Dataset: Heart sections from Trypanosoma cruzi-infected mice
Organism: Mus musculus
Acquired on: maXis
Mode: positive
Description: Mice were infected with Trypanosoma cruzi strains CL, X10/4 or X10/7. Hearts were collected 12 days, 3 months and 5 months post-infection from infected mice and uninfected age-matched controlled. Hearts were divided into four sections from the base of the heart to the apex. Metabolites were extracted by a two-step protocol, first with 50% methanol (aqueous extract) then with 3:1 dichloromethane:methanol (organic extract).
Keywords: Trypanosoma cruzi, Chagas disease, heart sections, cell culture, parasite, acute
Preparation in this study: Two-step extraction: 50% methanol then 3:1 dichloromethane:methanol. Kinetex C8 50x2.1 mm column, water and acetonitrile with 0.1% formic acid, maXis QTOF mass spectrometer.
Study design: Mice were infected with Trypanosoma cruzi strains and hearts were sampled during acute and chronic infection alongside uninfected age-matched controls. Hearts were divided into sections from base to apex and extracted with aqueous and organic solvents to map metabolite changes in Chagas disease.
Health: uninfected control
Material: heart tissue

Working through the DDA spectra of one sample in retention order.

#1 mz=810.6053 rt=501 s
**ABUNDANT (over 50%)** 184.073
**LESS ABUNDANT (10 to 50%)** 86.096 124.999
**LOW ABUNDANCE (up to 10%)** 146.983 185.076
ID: Likely formula C46H84NO8P ([M+H]+, ion C46H85NO8P+).
Annotated peaks: 86.096: C5H12N+

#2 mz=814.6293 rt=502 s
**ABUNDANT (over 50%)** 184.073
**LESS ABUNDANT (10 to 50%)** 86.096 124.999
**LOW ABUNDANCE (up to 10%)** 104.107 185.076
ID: PC 38:2, C46H88NO8P, [M+H]+; phosphatidylcholine by its class-specific fragments.
Annotated peaks: 86.096: C5H12N+

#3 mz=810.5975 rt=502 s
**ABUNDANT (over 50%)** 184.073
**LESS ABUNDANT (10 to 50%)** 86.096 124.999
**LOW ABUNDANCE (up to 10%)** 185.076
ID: PC 38:4, C46H84NO8P, [M+H]+; phosphatidylcholine by its class-specific fragments. Sum composition; the individual chains are not resolved.
Annotated peaks: 86.096: C5H12N+

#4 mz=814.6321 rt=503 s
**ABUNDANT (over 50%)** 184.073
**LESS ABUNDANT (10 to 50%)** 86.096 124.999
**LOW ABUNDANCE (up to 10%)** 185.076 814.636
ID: [M+H]+ of PC 38:2, C46H88NO8P (rule-based lipid annotation).
Annotated peaks: 86.096: C5H12N+; 814.636: C46H89NO8P+ precursor

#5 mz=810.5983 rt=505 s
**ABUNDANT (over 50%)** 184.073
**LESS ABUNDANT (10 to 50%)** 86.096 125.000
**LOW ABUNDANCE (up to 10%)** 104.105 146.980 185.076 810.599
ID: Likely formula C46H84NO8P ([M+H]+, ion C46H85NO8P+).
Annotated peaks: 86.096: C5H12N+; 810.599: C46H85NO8P+ precursor

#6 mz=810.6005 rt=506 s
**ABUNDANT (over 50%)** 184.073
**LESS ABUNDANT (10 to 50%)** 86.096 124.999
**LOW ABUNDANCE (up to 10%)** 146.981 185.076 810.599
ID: Likely formula C46H84NO8P ([M+H]+, ion C46H85NO8P+).
Annotated peaks: 86.096: C5H12N+; 810.599: C46H85NO8P+ precursor

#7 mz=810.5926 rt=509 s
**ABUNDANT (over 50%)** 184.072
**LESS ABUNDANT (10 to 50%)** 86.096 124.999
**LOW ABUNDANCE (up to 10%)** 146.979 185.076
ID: Likely formula C46H84NO8P ([M+H]+, ion C46H85NO8P+).
Annotated peaks: 86.096: C5H12N+

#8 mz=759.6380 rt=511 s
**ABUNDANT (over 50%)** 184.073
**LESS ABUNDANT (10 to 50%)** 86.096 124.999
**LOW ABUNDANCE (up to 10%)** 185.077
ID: Level 3: SM 38:1;O2 | C43H87N2O6P | [M+H]+.
Annotated peaks: 86.096: C5H12N+

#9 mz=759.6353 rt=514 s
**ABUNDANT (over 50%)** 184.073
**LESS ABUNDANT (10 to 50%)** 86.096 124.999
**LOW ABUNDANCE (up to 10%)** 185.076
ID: Fragments are those of a sphingomyelin. Mass fits SM 38:1;O2, C43H87N2O6P, as [M+H]+.
Annotated peaks: 86.096: C5H12N+

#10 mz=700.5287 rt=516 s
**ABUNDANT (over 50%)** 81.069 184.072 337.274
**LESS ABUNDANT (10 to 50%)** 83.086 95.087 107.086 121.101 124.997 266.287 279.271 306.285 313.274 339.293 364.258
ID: Ion formula C39H75NO7P+; adduct and structure open. Class: Glycerophospholipids.
Annotated peaks: 81.069: C6H9+; 83.086: C6H11+; 121.101: C9H13+; 337.274: C21H37O3+

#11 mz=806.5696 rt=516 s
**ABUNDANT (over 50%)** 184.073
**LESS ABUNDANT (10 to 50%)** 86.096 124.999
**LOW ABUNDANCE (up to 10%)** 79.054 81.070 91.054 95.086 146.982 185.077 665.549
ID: [M+H]+ of PC 38:6, C46H80NO8P.
Annotated peaks: 86.096: C5H12N+

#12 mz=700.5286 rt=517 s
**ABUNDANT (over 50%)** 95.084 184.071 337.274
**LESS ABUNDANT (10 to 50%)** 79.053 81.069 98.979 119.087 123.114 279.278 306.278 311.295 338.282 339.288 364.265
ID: Tentative composition C39H75NO7P+.
Annotated peaks: 79.053: C6H7+; 81.069: C6H9+; 95.084: C7H11+; 306.278: C20H36NO+; 311.295: C20H39O2+; 337.274: C21H37O3+; 339.288: C21H39O3+

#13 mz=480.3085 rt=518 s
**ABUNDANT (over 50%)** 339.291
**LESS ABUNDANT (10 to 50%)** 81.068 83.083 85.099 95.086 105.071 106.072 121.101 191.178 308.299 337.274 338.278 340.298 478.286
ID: Level 3: LPE 18:1 | C23H46NO7P | [M+H]+.
Annotated peaks: 85.099: C6H13+; 95.086: C7H11+; 121.101: C9H13+; 191.178: C14H23+; 337.274: C21H37O3+; 338.278: C17H41NO3P+

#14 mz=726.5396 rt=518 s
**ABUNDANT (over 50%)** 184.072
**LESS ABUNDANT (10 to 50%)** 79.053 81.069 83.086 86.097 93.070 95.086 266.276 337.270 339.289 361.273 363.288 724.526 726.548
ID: Ion formula C39H78NNaO7P+; adduct and structure open. Class: Glycerophospholipids. Another ion of the same compound would help confirm this.
Annotated peaks: 79.053: C6H7+; 81.069: C6H9+; 83.086: C6H11+; 86.097: C5H12N+; 93.070: C7H9+; 95.086: C7H11+; 339.289: C21H39O3+; 361.273: C23H37O3+

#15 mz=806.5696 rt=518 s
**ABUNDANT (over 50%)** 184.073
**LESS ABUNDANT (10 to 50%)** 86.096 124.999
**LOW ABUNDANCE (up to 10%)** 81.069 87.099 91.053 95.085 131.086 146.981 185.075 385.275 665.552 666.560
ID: [M+H]+ of PC 38:6, C46H80NO8P.
Annotated peaks: 86.096: C5H12N+

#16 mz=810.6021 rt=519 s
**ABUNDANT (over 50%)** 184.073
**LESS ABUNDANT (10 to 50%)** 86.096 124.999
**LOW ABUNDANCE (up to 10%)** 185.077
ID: PC 38:4, C46H84NO8P, [M+H]+; phosphatidylcholine by its class-specific fragments.
Annotated peaks: 86.096: C5H12N+

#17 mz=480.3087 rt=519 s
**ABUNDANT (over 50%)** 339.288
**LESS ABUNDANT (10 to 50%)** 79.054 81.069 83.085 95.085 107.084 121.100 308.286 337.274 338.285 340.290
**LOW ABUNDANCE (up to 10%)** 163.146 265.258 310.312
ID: lysophosphatidylethanolamine; LPE 18:1; C23H46NO7P; [M+H]+.
Annotated peaks: 79.054: C6H7+; 81.069: C6H9+; 83.085: C6H11+; 95.085: C7H11+; 107.084: C8H11+; 121.100: C9H13+; 163.146: C12H19+; 337.274: C21H37O3+; 339.288: C21H39O3+

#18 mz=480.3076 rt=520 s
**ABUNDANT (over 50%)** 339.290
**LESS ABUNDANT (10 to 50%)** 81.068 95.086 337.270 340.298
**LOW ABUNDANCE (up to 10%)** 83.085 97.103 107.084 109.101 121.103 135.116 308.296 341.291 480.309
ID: Level 3: LPE 18:1 | C23H46NO7P | [M+H]+.
Annotated peaks: 81.068: C6H9+; 83.085: C6H11+; 95.086: C7H11+; 107.084: C8H11+; 109.101: C8H13+; 135.116: C10H15+; 337.270: C21H37O3+; 339.290: C21H39O3+; 480.309: C23H47NO7P+ precursor

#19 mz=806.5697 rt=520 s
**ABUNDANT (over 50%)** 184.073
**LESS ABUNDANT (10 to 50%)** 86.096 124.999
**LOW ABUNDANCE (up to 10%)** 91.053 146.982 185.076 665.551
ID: [M+H]+ of PC 38:6, C46H80NO8P.
Annotated peaks: 86.096: C5H12N+

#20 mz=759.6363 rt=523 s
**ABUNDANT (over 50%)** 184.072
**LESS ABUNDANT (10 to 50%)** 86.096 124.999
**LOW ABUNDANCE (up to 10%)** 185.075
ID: Level 3: SM 38:1;O2 | C43H87N2O6P | [M+H]+.
Annotated peaks: 86.096: C5H12N+

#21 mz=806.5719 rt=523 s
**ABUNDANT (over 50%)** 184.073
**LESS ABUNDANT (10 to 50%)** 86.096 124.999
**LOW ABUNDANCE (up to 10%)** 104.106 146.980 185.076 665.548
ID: [M+H]+ of PC 38:6, C46H80NO8P.
Annotated peaks: 86.096: C5H12N+

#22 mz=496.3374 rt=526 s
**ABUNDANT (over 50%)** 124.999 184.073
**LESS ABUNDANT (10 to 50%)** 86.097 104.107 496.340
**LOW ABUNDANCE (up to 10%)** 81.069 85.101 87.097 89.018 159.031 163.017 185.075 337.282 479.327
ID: Fragments are those of a lysophosphatidylcholine. Mass fits LPC 16:0, C24H50NO7P, as [M+H]+. The spectrum gives chain length, not branching or attachment site.
Annotated peaks: 81.069: C6H9+; 86.097: C5H12N+; 104.107: C5H14NO+; 496.340: C24H51NO7P+ precursor

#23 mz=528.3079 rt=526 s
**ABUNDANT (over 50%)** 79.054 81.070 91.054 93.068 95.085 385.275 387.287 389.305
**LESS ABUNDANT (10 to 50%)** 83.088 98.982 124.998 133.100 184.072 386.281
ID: Ion formula C27H47NO7P+; adduct and structure open.
Annotated peaks: 79.054: C6H7+; 81.070: C6H9+; 91.054: C7H7+; 93.068: C7H9+; 95.085: C7H11+; 98.982: H4O4P+; 133.100: C10H13+; 386.281: C21H41NO3P+; 387.287: C25H39O3+; 389.305: C25H41O3+

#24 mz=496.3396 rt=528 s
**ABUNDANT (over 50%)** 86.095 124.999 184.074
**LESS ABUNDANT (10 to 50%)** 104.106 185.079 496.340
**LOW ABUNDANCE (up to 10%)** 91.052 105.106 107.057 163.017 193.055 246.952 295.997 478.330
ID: Fragments are those of a lysophosphatidylcholine. Mass fits LPC 16:0, C24H50NO7P, as [M+H]+. The spectrum gives chain length, not branching or attachment site.
Annotated peaks: 86.095: C5H12N+; 104.106: C5H14NO+; 478.330: C24H49NO6P+; 496.340: C24H51NO7P+ precursor

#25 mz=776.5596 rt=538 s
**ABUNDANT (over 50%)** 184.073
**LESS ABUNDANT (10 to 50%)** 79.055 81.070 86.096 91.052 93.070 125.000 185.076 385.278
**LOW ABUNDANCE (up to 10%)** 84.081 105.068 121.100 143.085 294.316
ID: Ion formula C45H79NO7P+; adduct and structure open.
Annotated peaks: 79.055: C6H7+; 81.070: C6H9+; 84.081: C5H10N+; 86.096: C5H12N+; 93.070: C7H9+; 105.068: C8H9+; 121.100: C9H13+; 143.085: C11H11+; 294.316: C20H40N+

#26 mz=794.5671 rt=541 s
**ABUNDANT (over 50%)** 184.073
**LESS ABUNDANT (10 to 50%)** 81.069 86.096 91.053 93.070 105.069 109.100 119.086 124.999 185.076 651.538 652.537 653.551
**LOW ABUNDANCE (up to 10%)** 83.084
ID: Ion formula C45H81NO8P+; adduct and structure open. Class: Glycerophospholipids.
Annotated peaks: 81.069: C6H9+; 83.084: C6H11+; 86.096: C5H12N+; 91.053: C7H7+; 93.070: C7H9+; 105.069: C8H9+; 109.100: C8H13+; 119.086: C9H11+; 652.537: C39H75NO4P+; 653.551: C43H73O4+

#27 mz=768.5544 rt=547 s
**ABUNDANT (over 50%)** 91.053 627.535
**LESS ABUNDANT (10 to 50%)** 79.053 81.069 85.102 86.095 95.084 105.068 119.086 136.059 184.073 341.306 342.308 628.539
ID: Ion formula C43H79NO8P+; adduct and structure open. Class: Glycerophospholipids.
Annotated peaks: 79.053: C6H7+; 81.069: C6H9+; 85.102: C6H13+; 86.095: C5H12N+; 91.053: C7H7+; 95.084: C7H11+; 119.086: C9H11+; 136.059: C4H10NO4+; 627.535: C41H71O4+

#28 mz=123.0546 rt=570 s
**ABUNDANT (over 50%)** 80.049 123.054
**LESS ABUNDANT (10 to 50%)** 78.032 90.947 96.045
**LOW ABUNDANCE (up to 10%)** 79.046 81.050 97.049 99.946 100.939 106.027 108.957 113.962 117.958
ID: [M+H]+ of C6H6N2O: Nicotinamide, NC(=O)c1cccnc1.
Annotated peaks: 78.032: C5H4N+; 80.049: C5H6N+; 96.045: C5H6NO+; 106.027: C6H4NO+; 123.054: C6H7N2O+ precursor
Structure candidates for C6H6N2O [M+H]+, most likely first: 0.95 Nicotinamide, NC(=O)c1cccnc1; 0.05 other

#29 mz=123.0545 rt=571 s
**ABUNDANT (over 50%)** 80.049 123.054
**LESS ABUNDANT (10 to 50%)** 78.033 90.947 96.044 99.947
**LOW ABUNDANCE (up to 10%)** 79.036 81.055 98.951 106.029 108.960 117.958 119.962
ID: [M+H]+ of C6H6N2O: Nicotinamide, NC(=O)c1cccnc1.
Annotated peaks: 78.033: C5H4N+; 80.049: C5H6N+; 96.044: C5H6NO+; 106.029: C6H4NO+; 123.054: C6H7N2O+ precursor
Structure candidates for C6H6N2O [M+H]+, most likely first: 0.96 Nicotinamide, NC(=O)c1cccnc1; 0.04 other

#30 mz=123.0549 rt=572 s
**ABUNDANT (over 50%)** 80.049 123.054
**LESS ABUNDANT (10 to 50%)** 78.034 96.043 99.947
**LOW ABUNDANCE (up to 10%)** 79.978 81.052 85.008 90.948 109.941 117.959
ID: [M+H]+ of C6H6N2O: Nicotinamide, NC(=O)c1cccnc1.
Annotated peaks: 78.034: C5H4N+; 80.049: C5H6N+; 96.043: C5H6NO+; 123.054: C6H7N2O+ precursor
Structure candidates for C6H6N2O [M+H]+, most likely first: 0.95 Nicotinamide, NC(=O)c1cccnc1; 0.05 other
